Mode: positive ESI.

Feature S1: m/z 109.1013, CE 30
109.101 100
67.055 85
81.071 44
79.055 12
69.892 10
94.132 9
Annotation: The ion is C8H13+. Confidence 0.96. Eluted at 24.7 min.
Peaks: 67.055 C5H7+ loss of C3H6; 79.055 C6H7+ loss of C2H6; 81.071 C6H9+ loss of C2H4; 109.101 C8H13+ precursor

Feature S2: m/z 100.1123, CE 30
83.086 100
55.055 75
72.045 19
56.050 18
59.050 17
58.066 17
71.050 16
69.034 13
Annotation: C6H14N+; most likely C6H13N as [M+H]+. No structure assigned. Confidence 0.94. Eluted at 24.8 min.
Peaks: 55.055 C4H7+ loss of C2H7N; 56.050 C3H6N+ loss of C3H8; 58.066 C3H8N+ loss of C3H6; 83.086 C6H11+ loss of NH3
Structure candidates for C6H13N [M+H]+, most likely first: Cyclohexylamine, NC1CCCCC1 (43%); other (57%)

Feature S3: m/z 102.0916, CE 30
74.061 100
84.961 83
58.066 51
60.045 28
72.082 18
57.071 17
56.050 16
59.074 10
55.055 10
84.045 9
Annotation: The ion is C5H12NO+. Confidence 0.99. Eluted at 24.9 min.
Peaks: 55.055 C4H7+ loss of CH5NO; 56.050 C3H6N+ loss of C2H6O; 57.071 C4H9+ loss of CH3NO; 58.066 C3H8N+ loss of C2H4O; 60.045 C2H6NO+ loss of C3H6; 72.082 C4H10N+ loss of CH2O; 74.061 C3H8NO+ loss of C2H4

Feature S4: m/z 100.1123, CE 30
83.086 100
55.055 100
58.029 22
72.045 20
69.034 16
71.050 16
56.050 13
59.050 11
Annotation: C6H14N+; most likely C6H13N as [M+H]+. No structure assigned. Confidence 0.96. Eluted at 25.0 min.
Peaks: 55.055 C4H7+ loss of C2H7N; 56.050 C3H6N+ loss of C3H8; 83.086 C6H11+ loss of NH3
Structure candidates for C6H13N [M+H]+, most likely first: Cyclohexylamine, NC1CCCCC1 (43%); other (57%)

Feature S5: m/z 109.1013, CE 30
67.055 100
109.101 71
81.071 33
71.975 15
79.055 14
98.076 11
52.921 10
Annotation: The ion is C8H13+. Confidence 1.00. Eluted at 25.0 min.
Peaks: 67.055 C5H7+ loss of C3H6; 79.055 C6H7+ loss of C2H6; 81.071 C6H9+ loss of C2H4; 109.101 C8H13+ precursor

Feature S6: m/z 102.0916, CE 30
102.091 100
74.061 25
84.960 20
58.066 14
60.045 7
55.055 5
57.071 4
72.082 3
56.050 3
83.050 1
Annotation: The ion is C5H12NO+. Confidence 0.99. Eluted at 25.1 min.
Peaks: 55.055 C4H7+ loss of CH5NO; 56.050 C3H6N+ loss of C2H6O; 57.071 C4H9+ loss of CH3NO; 58.066 C3H8N+ loss of C2H4O; 60.045 C2H6NO+ loss of C3H6; 72.082 C4H10N+ loss of CH2O; 74.061 C3H8NO+ loss of C2H4; 102.091 C5H12NO+ precursor

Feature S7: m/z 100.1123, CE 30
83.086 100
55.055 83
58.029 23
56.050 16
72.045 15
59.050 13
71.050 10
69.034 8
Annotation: C6H14N+; most likely C6H13N as [M+H]+. No structure assigned. Confidence 0.96. Eluted at 25.2 min.
Peaks: 55.055 C4H7+ loss of C2H7N; 56.050 C3H6N+ loss of C3H8; 83.086 C6H11+ loss of NH3
Structure candidates for C6H13N [M+H]+, most likely first: Cyclohexylamine, NC1CCCCC1 (43%); other (57%)

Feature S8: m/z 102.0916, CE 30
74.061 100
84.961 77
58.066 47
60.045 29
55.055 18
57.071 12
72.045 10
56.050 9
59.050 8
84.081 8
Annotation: The ion is C5H12NO+. Confidence 0.99. Eluted at 25.2 min.
Peaks: 55.055 C4H7+ loss of CH5NO; 56.050 C3H6N+ loss of C2H6O; 57.071 C4H9+ loss of CH3NO; 58.066 C3H8N+ loss of C2H4O; 59.050 C3H7O+ loss of C2H5N; 60.045 C2H6NO+ loss of C3H6; 72.045 C3H6NO+ loss of C2H6; 74.061 C3H8NO+ loss of C2H4; 84.081 C5H10N+ loss of H2O

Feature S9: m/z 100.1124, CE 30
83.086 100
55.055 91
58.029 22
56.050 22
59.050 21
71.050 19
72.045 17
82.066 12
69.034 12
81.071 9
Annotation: C6H14N+; most likely C6H13N as [M+H]+. No structure assigned. Confidence 0.95. Eluted at 25.3 min.
Peaks: 55.055 C4H7+ loss of C2H7N; 56.050 C3H6N+ loss of C3H8; 83.086 C6H11+ loss of NH3
Structure candidates for C6H13N [M+H]+, most likely first: Cyclohexylamine, NC1CCCCC1 (43%); other (57%)

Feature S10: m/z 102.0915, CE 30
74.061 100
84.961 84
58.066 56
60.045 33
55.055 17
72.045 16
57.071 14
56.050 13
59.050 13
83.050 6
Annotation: The ion is C5H12NO+. Confidence 0.99. Eluted at 25.4 min.
Peaks: 55.055 C4H7+ loss of CH5NO; 56.050 C3H6N+ loss of C2H6O; 57.071 C4H9+ loss of CH3NO; 58.066 C3H8N+ loss of C2H4O; 59.050 C3H7O+ loss of C2H5N; 60.045 C2H6NO+ loss of C3H6; 72.045 C3H6NO+ loss of C2H6; 74.061 C3H8NO+ loss of C2H4

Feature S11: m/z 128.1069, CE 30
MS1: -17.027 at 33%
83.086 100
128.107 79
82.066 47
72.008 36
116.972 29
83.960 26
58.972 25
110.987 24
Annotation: C7H14NO+; most likely C7H13NO as [M+H]+. No structure assigned. Confidence 0.96. Eluted at 25.5 min.
Peaks: 82.066 C5H8N+ loss of C2H6O; 83.086 C6H11+ loss of CH3NO; 128.107 C7H14NO+ precursor
Structure candidates for C7H13NO [M+H]+, most likely first: Cyclohexanecarboxamide, NC(=O)C1CCCCC1 (44%); N-Cyclohexylformamide, O=CNC1CCCCC1 (28%); other (28%)

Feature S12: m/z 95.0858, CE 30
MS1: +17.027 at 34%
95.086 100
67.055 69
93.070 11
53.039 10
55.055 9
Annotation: The ion is C7H11+. Confidence 1.00. Eluted at 25.5 min.
Peaks: 53.039 C4H5+ loss of C3H6; 55.055 C4H7+ loss of C3H4; 67.055 C5H7+ loss of C2H4; 95.086 C7H11+ precursor

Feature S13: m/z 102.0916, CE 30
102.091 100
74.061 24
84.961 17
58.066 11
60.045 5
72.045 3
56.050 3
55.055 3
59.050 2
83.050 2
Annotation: The ion is C5H12NO+. Confidence 0.99. Eluted at 25.6 min.
Peaks: 55.055 C4H7+ loss of CH5NO; 56.050 C3H6N+ loss of C2H6O; 58.066 C3H8N+ loss of C2H4O; 59.050 C3H7O+ loss of C2H5N; 60.045 C2H6NO+ loss of C3H6; 72.045 C3H6NO+ loss of C2H6; 74.061 C3H8NO+ loss of C2H4; 102.091 C5H12NO+ precursor

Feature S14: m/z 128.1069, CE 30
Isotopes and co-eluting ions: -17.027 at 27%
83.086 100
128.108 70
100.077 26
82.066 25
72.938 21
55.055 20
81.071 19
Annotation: The ion is C7H14NO+. Confidence 0.98. Eluted at 25.7 min.
Peaks: 55.055 C4H7+ loss of C3H7NO; 81.071 C6H9+ loss of CH5NO; 82.066 C5H8N+ loss of C2H6O; 83.086 C6H11+ loss of CH3NO; 100.077 C5H10NO+ loss of C2H4; 128.108 C7H14NO+ precursor
Structure candidates for C7H13NO [M+H]+, most likely first: N-Cyclohexylformamide, O=CNC1CCCCC1 (17%); Cyclohexanecarboxamide, NC(=O)C1CCCCC1 (4%); other (79%)

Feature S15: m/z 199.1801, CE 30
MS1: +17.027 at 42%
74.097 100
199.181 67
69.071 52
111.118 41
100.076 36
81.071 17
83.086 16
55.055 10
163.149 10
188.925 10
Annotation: C11H23N2O+; most likely C11H22N2O as [M+H]+. No structure assigned. Confidence 0.96. Eluted at 25.7 min.
Peaks: 55.055 C4H7+ loss of C7H16N2O; 69.071 C5H9+ loss of C6H14N2O; 74.097 C4H12N+ loss of C7H11NO; 81.071 C6H9+ loss of C5H14N2O; 83.086 C6H11+ loss of C5H12N2O; 100.076 C5H10NO+ loss of C6H13N; 111.118 C8H15+ loss of C3H8N2O; 199.181 C11H23N2O+ precursor
Structure candidates for C11H22N2O [M+H]+, most likely first: 3-cyclohexyl-1,1-diethylurea, CCN(CC)C(=O)NC1CCCCC1 (26%); other (74%)

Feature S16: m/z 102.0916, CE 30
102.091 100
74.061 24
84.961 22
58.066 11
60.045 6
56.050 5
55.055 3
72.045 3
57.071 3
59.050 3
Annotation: The ion is C5H12NO+. Confidence 0.99. Eluted at 25.8 min.
Peaks: 55.055 C4H7+ loss of CH5NO; 56.050 C3H6N+ loss of C2H6O; 57.071 C4H9+ loss of CH3NO; 58.066 C3H8N+ loss of C2H4O; 59.050 C3H7O+ loss of C2H5N; 60.045 C2H6NO+ loss of C3H6; 72.045 C3H6NO+ loss of C2H6; 74.061 C3H8NO+ loss of C2H4; 102.091 C5H12NO+ precursor

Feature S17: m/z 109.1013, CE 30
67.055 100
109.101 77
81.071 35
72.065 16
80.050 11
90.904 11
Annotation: The ion is C8H13+. Confidence 1.00. Eluted at 25.8 min.
Peaks: 67.055 C5H7+ loss of C3H6; 81.071 C6H9+ loss of C2H4; 109.101 C8H13+ precursor

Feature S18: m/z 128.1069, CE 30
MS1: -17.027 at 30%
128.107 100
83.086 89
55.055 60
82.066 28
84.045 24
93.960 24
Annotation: The ion is C7H14NO+. Confidence 1.00. Eluted at 25.8 min.
Peaks: 55.055 C4H7+ loss of C3H7NO; 82.066 C5H8N+ loss of C2H6O; 83.086 C6H11+ loss of CH3NO; 84.045 C4H6NO+ loss of C3H8; 128.107 C7H14NO+ precursor
Structure candidates for C7H13NO [M+H]+, most likely first: N-Cyclohexylformamide, O=CNC1CCCCC1 (30%); Cyclohexanecarboxamide, NC(=O)C1CCCCC1 (3%); other (67%)

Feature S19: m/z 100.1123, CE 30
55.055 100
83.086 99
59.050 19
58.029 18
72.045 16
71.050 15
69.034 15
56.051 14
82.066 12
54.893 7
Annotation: C6H14N+; most likely C6H13N as [M+H]+. No structure assigned. Confidence 0.95. Eluted at 25.9 min.
Peaks: 55.055 C4H7+ loss of C2H7N; 56.051 C3H6N+ loss of C3H8; 83.086 C6H11+ loss of NH3
Structure candidates for C6H13N [M+H]+, most likely first: Cyclohexylamine, NC1CCCCC1 (43%); other (57%)

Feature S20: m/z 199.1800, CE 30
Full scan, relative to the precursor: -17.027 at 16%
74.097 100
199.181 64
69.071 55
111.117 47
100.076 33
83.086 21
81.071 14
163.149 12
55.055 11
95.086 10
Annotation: C11H23N2O+; most likely C11H22N2O as [M+H]+. No structure assigned. Confidence 0.95. Eluted at 25.9 min.
Peaks: 55.055 C4H7+ loss of C7H16N2O; 69.071 C5H9+ loss of C6H14N2O; 74.097 C4H12N+ loss of C7H11NO; 81.071 C6H9+ loss of C5H14N2O; 83.086 C6H11+ loss of C5H12N2O; 95.086 C7H11+ loss of C4H12N2O; 100.076 C5H10NO+ loss of C6H13N; 111.117 C8H15+ loss of C3H8N2O; 199.181 C11H23N2O+ precursor
Structure candidates for C11H22N2O [M+H]+, most likely first: 3-cyclohexyl-1,1-diethylurea, CCN(CC)C(=O)NC1CCCCC1 (26%); other (74%)

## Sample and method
Species: Homo sapiens
Acquired on: Agilent 6545 QTOF
Material: breast cancer cells
Genotype: control (empty vector)
Extract: 80% methanol
Strain: MDA-MB-231
This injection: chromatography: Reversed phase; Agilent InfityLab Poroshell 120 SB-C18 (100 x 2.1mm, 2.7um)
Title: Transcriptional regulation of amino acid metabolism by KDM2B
